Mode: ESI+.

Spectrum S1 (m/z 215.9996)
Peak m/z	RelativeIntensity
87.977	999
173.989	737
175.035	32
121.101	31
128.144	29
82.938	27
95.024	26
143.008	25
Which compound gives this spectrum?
Unassigned. tR 12.2 min.

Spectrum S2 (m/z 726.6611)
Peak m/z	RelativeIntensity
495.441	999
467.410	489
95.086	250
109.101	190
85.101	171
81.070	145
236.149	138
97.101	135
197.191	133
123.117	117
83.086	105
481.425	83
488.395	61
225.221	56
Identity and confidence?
Level 3: TG 41:0 | C44H84O6 | [M+NH4]+. tR 12.2 min.
Peaks:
- 495.441 C31H59O4+
- 488.395 C27H54NO6+
- 481.425 C30H57O4+
- 467.410 C29H55O4+
- 236.149 C10H22NO5+
- 225.221 C15H29O+
- 197.191 C13H25O+
- 123.117 C9H15+
- 109.101 C8H13+
- 97.101 C7H13+
- 95.086 C7H11+
- 85.101 C6H13+
- 83.086 C6H11+
- 81.070 C6H9+

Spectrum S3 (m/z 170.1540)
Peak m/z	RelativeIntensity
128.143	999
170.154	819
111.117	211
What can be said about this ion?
C10H20NO+; most likely C10H19NO as [M+H]+. No structure assigned. tR 12.2 min.
Peaks:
- 170.154 C10H20NO+ precursor
- 128.143 C8H18N+ loss of C2H2O
- 111.117 C8H15+ loss of C2H5NO

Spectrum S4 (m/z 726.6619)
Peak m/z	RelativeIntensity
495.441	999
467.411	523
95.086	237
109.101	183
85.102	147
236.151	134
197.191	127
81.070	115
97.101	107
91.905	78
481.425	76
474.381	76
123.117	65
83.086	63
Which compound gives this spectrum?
triacylglycerol; TG 41:0; C44H84O6; [M+NH4]+. tR 12.3 min.
Peaks:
- 495.441 C31H59O4+
- 481.425 C30H57O4+
- 474.381 C26H52NO6+
- 467.411 C29H55O4+
- 236.151 C10H22NO5+
- 197.191 C13H25O+
- 123.117 C9H15+
- 109.101 C8H13+
- 97.101 C7H13+
- 95.086 C7H11+
- 85.102 C6H13+
- 83.086 C6H11+
- 81.070 C6H9+

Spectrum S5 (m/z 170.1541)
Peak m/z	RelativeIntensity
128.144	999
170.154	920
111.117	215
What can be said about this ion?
C10H20NO+; most likely C10H19NO as [M+H]+. No structure assigned. tR 12.3 min.
Peaks:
- 170.154 C10H20NO+ precursor
- 128.144 C8H18N+ loss of C2H2O
- 111.117 C8H15+ loss of C2H5NO

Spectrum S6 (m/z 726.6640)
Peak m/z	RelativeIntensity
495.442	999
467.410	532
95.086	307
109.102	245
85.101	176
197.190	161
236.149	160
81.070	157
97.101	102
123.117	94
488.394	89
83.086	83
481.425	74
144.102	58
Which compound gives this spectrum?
Lipid: TG 41:0 (C44H84O6, [M+NH4]+). tR 12.3 min.
Peaks:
- 495.442 C31H59O4+
- 488.394 C27H54NO6+
- 481.425 C30H57O4+
- 467.410 C29H55O4+
- 236.149 C10H22NO5+
- 197.190 C13H25O+
- 144.102 C7H14NO2+
- 123.117 C9H15+
- 109.102 C8H13+
- 97.101 C7H13+
- 95.086 C7H11+
- 85.101 C6H13+
- 83.086 C6H11+
- 81.070 C6H9+

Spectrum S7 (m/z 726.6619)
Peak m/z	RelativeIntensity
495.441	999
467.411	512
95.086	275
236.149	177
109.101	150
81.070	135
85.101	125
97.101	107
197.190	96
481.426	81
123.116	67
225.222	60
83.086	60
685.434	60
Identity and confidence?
triacylglycerol; TG 41:0; C44H84O6; [M+NH4]+. tR 12.3 min.
Peaks:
- 495.441 C31H59O4+
- 481.426 C30H57O4+
- 467.411 C29H55O4+
- 236.149 C10H22NO5+
- 225.222 C15H29O+
- 197.190 C13H25O+
- 123.116 C9H15+
- 109.101 C8H13+
- 97.101 C7H13+
- 95.086 C7H11+
- 85.101 C6H13+
- 83.086 C6H11+
- 81.070 C6H9+

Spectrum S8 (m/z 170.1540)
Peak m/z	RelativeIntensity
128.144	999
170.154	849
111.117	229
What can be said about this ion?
C10H20NO+; most likely C10H19NO as [M+H]+. No structure assigned. tR 12.4 min.
Peaks:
- 170.154 C10H20NO+ precursor
- 128.144 C8H18N+ loss of C2H2O
- 111.117 C8H15+ loss of C2H5NO

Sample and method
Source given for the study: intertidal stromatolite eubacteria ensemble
MS platform: Q Exactive
Preparation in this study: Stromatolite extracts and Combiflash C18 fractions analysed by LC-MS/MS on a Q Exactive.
This injection: material: stromatolite; setting: intertidal pool; flag: 1
Dataset: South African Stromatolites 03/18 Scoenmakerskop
